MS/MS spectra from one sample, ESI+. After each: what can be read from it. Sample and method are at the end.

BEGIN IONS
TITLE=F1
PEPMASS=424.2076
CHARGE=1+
86.0964 100 C5H12N+
136.0757 20 C8H10NO+
84.0445 17 C4H6NO+
69.0700 14 C5H9+
215.1394 13 C10H19N2O3+
182.0810 10 C9H12NO3+
165.0547 7 C9H9O3+
293.1132 7 C14H17N2O5+ loss of C6H13NO2
102.0549 7 C4H8NO2+
247.1082 6 C13H15N2O3+ loss of C7H15NO4
END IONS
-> C20H30N3O7+; most likely C20H29N3O7 as [M+H]+. No structure assigned. Eluted at 9.2 min. CE 50.
Candidates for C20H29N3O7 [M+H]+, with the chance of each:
- 0.53 Ile-Glu-Tyr, CCC(C)C(N)C(=O)NC(CCC(=O)O)C(=O)NC(Cc1ccc(O)cc1)C(=O)O
- 0.05 Leu-Glu-Tyr, CC(C)CC(N)C(=O)NC(CCC(=O)O)C(=O)NC(Cc1ccc(O)cc1)C(=O)O
- 0.42 not listed

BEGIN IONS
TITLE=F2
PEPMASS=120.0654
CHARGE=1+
74.0600 100 C3H8NO+ loss of CH2O2
56.0494 88 C3H6N+ loss of CH2O2 + H2O
102.0549 23 C4H8NO2+ loss of H2O
103.0541 9
120.0653 9 C4H10NO3+ precursor
57.0334 7 C3H5O+ loss of CH5NO2
84.0446 4 C4H6NO+ loss of 2 H2O
END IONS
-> C4H10NO3+; most likely C4H9NO3 as [M+H]+. No structure assigned. Eluted at 9.2 min. CE 50.
Candidates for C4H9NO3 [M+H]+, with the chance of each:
- 0.16 threonine, CC(O)C(N)C(=O)O
- 0.84 not listed

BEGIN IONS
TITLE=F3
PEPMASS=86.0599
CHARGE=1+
44.0494 100 C2H6N+ loss of C2H2O
86.0599 45 C4H8NO+ precursor
68.0494 40 C4H6N+ loss of H2O
69.0698 36
41.0385 35 C3H5+ loss of CH3NO
43.0542 26 C3H7+ loss of HNCO
58.0650 16 C3H8N+ loss of CO
57.0572 7
42.0338 6 C2H4N+ loss of C2H4O
69.0334 4 C4H5O+ loss of NH3
END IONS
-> C4H8NO+; most likely C4H7NO as [M+H]+. No structure assigned. Eluted at 9.2 min. CE 50.
Candidates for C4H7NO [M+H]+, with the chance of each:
- 0.10 pyrrolidin-3-one, O=C1CCNC1
- 0.03 2-methylazetidin-3-one, CC1NCC1=O
- 0.87 not listed

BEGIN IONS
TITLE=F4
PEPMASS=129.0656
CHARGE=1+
83.0603 100 C4H7N2+ loss of CH2O2
129.0657 23 C5H9N2O2+ precursor
84.0807 9
56.0495 4
END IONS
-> Composition C5H9N2O2+; not identified further. Class: Carboxylic acids and derivatives. Eluted at 9.1 min. CE 50.
Candidates, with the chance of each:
- 0.30 Glutamine, NC(=O)CCC(N)C(=O)O as [M+H-H2O]+
- 0.17 2-Amino-4-cyanobutanoic acid, N#CCCC(N)C(=O)O as [M+H]+
- 0.06 5-amino-3,4-dihydro-2H-pyrrole-2-carboxylic acid, NC1=NC(C(=O)O)CC1 as [M+H]+
- 0.47 not listed

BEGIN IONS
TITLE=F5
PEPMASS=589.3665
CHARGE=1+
86.0963 100 C5H12N+
476.2840 79
173.1281 75 C8H17N2O2+
70.0650 74 C4H8N+
589.3662 68 C25H49N8O8+ precursor
74.0600 26 C3H8NO+
201.1239 21 C9H17N2O3+
128.1065 16 C7H14NO+
115.0867 16 C5H11N2O+
241.1284 15
END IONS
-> C25H49N8O8+; most likely C25H48N8O8 as [M+H]+. No structure assigned. Eluted at 9.2 min. CE 50.

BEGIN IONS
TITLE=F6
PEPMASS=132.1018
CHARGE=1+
98.0600 100 C5H8NO+ loss of CH6O
56.0494 70 C3H6N+ loss of C3H8O2
55.0177 63 C3H3O+ loss of C3H11NO
70.0651 39 C4H8N+ loss of C2H6O2
44.0495 19 C2H6N+ loss of C4H8O2
116.0702 18 C5H10NO2+ loss of CH4
55.0543 12 C4H7+ loss of C2H7NO2
86.0601 10 C4H8NO+ loss of C2H6O
68.0495 10 C4H6N+ loss of C2H8O2
57.0337 9 C3H5O+ loss of C3H9NO
END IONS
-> Composition C6H14NO2+; not identified further. Eluted at 9.1 min. CE 50.

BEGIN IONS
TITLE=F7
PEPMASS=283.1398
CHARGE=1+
74.0600 100 C3H8NO+
110.0712 66 C5H8N3+ loss of C7H11NO4
136.0756 44 C8H10NO+ loss of C4H9N3O3
56.0494 27 C3H6N+
165.0545 18 C9H9O3+ loss of C3H10N4O
182.0805 15 C9H12NO3+ loss of C3H7N3O
156.0768 13 C6H10N3O2+ loss of C6H9NO2
95.0602 12 C5H7N2+ loss of C7H12N2O4
119.0492 11 C8H7O+ loss of C4H12N4O3
123.0440 11 C7H7O2+ loss of C5H12N4O2
END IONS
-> Composition C12H19N4O4+; not identified further. This ion alone may not settle the call. Eluted at 9.1 min. CE 50.

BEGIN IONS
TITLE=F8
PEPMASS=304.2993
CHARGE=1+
91.0541 100 C7H7+
58.0651 35 C3H8N+
304.2997 34 C21H38N+ precursor
212.2373 20 C14H30N+ loss of C7H8
86.0964 4
END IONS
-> [M]+ of C21H38N: Benzododecinium, CCCCCCCCCCCC[N+](C)(C)Cc1ccccc1, or an isomer much like it. Class: Benzene and substituted derivatives. Eluted at 9.1 min. CE 50.
Candidates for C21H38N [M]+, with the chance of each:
- 0.97 Benzododecinium, CCCCCCCCCCCC[N+](C)(C)Cc1ccccc1
- 0.03 not listed

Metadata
Organism: Escherichia coli
Instrument: Thermo Orbitrap Exploris 240
Sample: treatment: untreated growth control; material: culture supernatant; strain: clinical isolate; time: 0 h
Project: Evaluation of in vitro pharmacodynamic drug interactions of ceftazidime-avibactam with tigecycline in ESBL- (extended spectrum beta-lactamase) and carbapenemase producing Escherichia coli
